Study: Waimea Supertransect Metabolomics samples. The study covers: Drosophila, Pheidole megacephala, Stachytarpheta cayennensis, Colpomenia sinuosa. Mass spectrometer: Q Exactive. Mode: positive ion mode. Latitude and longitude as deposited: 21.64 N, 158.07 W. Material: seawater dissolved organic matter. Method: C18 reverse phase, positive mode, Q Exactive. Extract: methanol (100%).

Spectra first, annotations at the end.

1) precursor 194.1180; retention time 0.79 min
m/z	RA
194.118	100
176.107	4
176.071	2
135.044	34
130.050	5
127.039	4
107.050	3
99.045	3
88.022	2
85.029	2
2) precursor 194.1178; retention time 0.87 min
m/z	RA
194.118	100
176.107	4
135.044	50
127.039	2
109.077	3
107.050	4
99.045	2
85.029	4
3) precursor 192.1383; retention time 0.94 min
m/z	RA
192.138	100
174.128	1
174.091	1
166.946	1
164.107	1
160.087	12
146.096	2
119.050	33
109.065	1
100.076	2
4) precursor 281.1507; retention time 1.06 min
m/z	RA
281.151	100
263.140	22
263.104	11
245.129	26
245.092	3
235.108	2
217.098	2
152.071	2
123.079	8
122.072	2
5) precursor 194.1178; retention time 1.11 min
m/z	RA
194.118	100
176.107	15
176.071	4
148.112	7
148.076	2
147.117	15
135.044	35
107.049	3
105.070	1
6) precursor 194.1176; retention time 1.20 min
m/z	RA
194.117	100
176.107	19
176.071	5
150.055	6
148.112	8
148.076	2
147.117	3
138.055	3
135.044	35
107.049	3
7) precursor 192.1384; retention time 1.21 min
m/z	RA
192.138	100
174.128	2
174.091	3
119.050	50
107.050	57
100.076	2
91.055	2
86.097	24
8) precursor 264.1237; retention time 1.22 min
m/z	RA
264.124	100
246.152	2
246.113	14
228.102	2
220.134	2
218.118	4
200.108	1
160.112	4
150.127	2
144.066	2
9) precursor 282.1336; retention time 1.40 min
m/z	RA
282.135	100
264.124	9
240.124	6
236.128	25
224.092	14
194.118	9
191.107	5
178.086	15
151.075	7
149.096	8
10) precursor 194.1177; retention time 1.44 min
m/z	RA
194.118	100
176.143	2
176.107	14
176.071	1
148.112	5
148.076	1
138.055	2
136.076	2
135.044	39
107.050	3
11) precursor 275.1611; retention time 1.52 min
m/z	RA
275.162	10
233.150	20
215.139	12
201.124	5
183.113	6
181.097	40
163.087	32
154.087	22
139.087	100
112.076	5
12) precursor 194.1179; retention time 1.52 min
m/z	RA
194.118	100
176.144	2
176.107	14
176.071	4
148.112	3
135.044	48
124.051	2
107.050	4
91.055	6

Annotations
1 (194.1180): Likely formula C11H15NO2 ([M+H]+, ion C11H16NO2+).
Peak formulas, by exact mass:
- 194.118 = C11H16NO2+ (precursor)
- 176.107 = C11H14NO+ (H2O lost)
- 135.044 = C8H7O2+ (C3H9N lost)
- 107.050 = C7H7O+ (C4H9NO lost)
- 99.045 = C5H7O2+ (C6H9N lost)
- 85.029 = C4H5O2+ (C7H11N lost)
Ranked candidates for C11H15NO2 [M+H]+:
- 2-phenyl-2-(propylamino)acetic acid, CCCNC(C(=O)O)c1ccccc1: 13%
- 2-phenyl-2-(trimethylazaniumyl)acetate, C[N+](C)(C)C(C(=O)[O-])c1ccccc1: 7%
- not listed: 80%
2 (194.1178): Ion formula C11H16NO2+; adduct and structure open.
Peak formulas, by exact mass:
- 194.118 = C11H16NO2+ (precursor)
- 176.107 = C11H14NO+ (H2O lost)
- 135.044 = C8H7O2+ (C3H9N lost)
- 107.050 = C7H7O+ (C4H9NO lost)
- 99.045 = C5H7O2+ (C6H9N lost)
- 85.029 = C4H5O2+ (C7H11N lost)
3 (192.1383): Ion formula C12H18NO+; adduct and structure open.
Peak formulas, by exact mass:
- 192.138 = C12H18NO+ (precursor)
- 174.128 = C12H16N+ (H2O lost)
- 146.096 = C10H12N+ (C2H6O lost)
- 119.050 = C8H7O+ (C4H11N lost)
- 100.076 = C5H10NO+ (C7H8 lost)
4 (281.1507): Ion formula C14H21N2O4+; adduct and structure open.
Peak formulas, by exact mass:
- 281.151 = C14H21N2O4+ (precursor)
- 263.140 = C14H19N2O3+ (H2O lost)
- 245.129 = C14H17N2O2+ (2 H2O lost)
- 235.108 = C12H15N2O3+ (C2H6O lost)
- 217.098 = C12H13N2O2+ (C2H8O2 lost)
- 152.071 = C8H10NO2+ (C6H11NO2 lost)
5 (194.1178): Likely formula C11H15NO2 ([M+H]+, ion C11H16NO2+).
Peak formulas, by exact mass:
- 194.118 = C11H16NO2+ (precursor)
- 176.107 = C11H14NO+ (H2O lost)
- 148.112 = C10H14N+ (CH2O2 lost)
- 148.076 = C9H10NO+ (C2H6O lost)
- 135.044 = C8H7O2+ (C3H9N lost)
- 107.049 = C7H7O+ (C4H9NO lost)
- 105.070 = C8H9+ (C3H7NO2 lost)
Ranked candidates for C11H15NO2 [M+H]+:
- 2-phenyl-2-(propylamino)acetic acid, CCCNC(C(=O)O)c1ccccc1: 14%
- 2-phenyl-2-(trimethylazaniumyl)acetate, C[N+](C)(C)C(C(=O)[O-])c1ccccc1: 7%
- not listed: 79%
6 (194.1176): Likely formula C11H15NO2 ([M+H]+, ion C11H16NO2+).
Peak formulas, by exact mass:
- 194.117 = C11H16NO2+ (precursor)
- 176.107 = C11H14NO+ (H2O lost)
- 150.055 = C8H8NO2+ (C3H8 lost)
- 148.112 = C10H14N+ (CH2O2 lost)
- 148.076 = C9H10NO+ (C2H6O lost)
- 138.055 = C7H8NO2+ (C4H8 lost)
- 135.044 = C8H7O2+ (C3H9N lost)
- 107.049 = C7H7O+ (C4H9NO lost)
Ranked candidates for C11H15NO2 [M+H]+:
- 2-phenyl-2-(propylamino)acetic acid, CCCNC(C(=O)O)c1ccccc1: 14%
- 2-phenyl-2-(trimethylazaniumyl)acetate, C[N+](C)(C)C(C(=O)[O-])c1ccccc1: 7%
- not listed: 79%
7 (192.1384): Likely formula C12H17NO ([M+H]+, ion C12H18NO+).
Peak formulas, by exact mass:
- 192.138 = C12H18NO+ (precursor)
- 119.050 = C8H7O+ (C4H11N lost)
- 107.050 = C7H7O+ (C5H11N lost)
- 100.076 = C5H10NO+ (C7H8 lost)
- 86.097 = C5H12N+ (C7H6O lost)
8 (264.1237): Ion formula C14H18NO4+; adduct and structure open.
Peak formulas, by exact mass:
- 264.124 = C14H18NO4+ (precursor)
- 246.113 = C14H16NO3+ (H2O lost)
- 228.102 = C14H14NO2+ (2 H2O lost)
- 220.134 = C13H18NO2+ (CO2 lost)
- 218.118 = C13H16NO2+ (CH2O2 lost)
- 200.108 = C13H14NO+ (CH2O2 + H2O lost)
- 160.112 = C11H14N+ (C3H4O4 lost)
- 144.066 = C6H10NO3+ (C8H8O lost)
9 (282.1336): Likely formula C14H19NO5 ([M+H]+, ion C14H20NO5+).
Peak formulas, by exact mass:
- 282.135 = C14H20NO5+ (precursor)
- 264.124 = C14H18NO4+ (H2O lost)
- 240.124 = C12H18NO4+ (C2H2O lost)
- 236.128 = C13H18NO3+ (CH2O2 lost)
- 224.092 = C11H14NO4+ (C3H6O lost)
- 194.118 = C11H16NO2+ (C3H4O3 lost)
- 191.107 = C12H15O2+ (C2H5NO3 lost)
- 178.086 = C10H12NO2+ (C4H8O3 lost)
- 151.075 = C9H11O2+ (C5H9NO3 lost)
- 149.096 = C10H13O+ (C4H7NO4 lost)
Ranked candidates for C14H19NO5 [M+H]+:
- CC(=O)C=CC=C(C)C1CNC(C(=O)O)C1CC(=O)O (in silico): 22%
- not listed: 78%
10 (194.1177): Ion formula C11H16NO2+; adduct and structure open.
Peak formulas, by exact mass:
- 194.118 = C11H16NO2+ (precursor)
- 176.107 = C11H14NO+ (H2O lost)
- 148.112 = C10H14N+ (CH2O2 lost)
- 138.055 = C7H8NO2+ (C4H8 lost)
- 136.076 = C8H10NO+ (C3H6O lost)
- 135.044 = C8H7O2+ (C3H9N lost)
- 107.050 = C7H7O+ (C4H9NO lost)
11 (275.1611): Ion formula C12H23N2O5+; adduct and structure open.
Peak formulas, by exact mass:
- 275.162 = C12H23N2O5+ (precursor)
- 233.150 = C10H21N2O4+ (C2H2O lost)
- 215.139 = C10H19N2O3+ (C2H4O2 lost)
- 201.124 = C9H17N2O3+ (C3H6O2 lost)
- 183.113 = C9H15N2O2+ (C3H8O3 lost)
- 181.097 = C9H13N2O2+ (C3H10O3 lost)
- 163.087 = C9H11N2O+ (C3H12O4 lost)
- 154.087 = C8H12NO2+ (C4H11NO3 lost)
- 139.087 = C7H11N2O+ (C5H12O4 lost)
- 112.076 = C6H10NO+ (C6H13NO4 lost)
12 (194.1179): Ion formula C11H16NO2+; adduct and structure open.
Peak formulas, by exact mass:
- 194.118 = C11H16NO2+ (precursor)
- 176.107 = C11H14NO+ (H2O lost)
- 148.112 = C10H14N+ (CH2O2 lost)
- 135.044 = C8H7O2+ (C3H9N lost)
- 107.050 = C7H7O+ (C4H9NO lost)
- 91.055 = C7H7+ (C4H9NO2 lost)
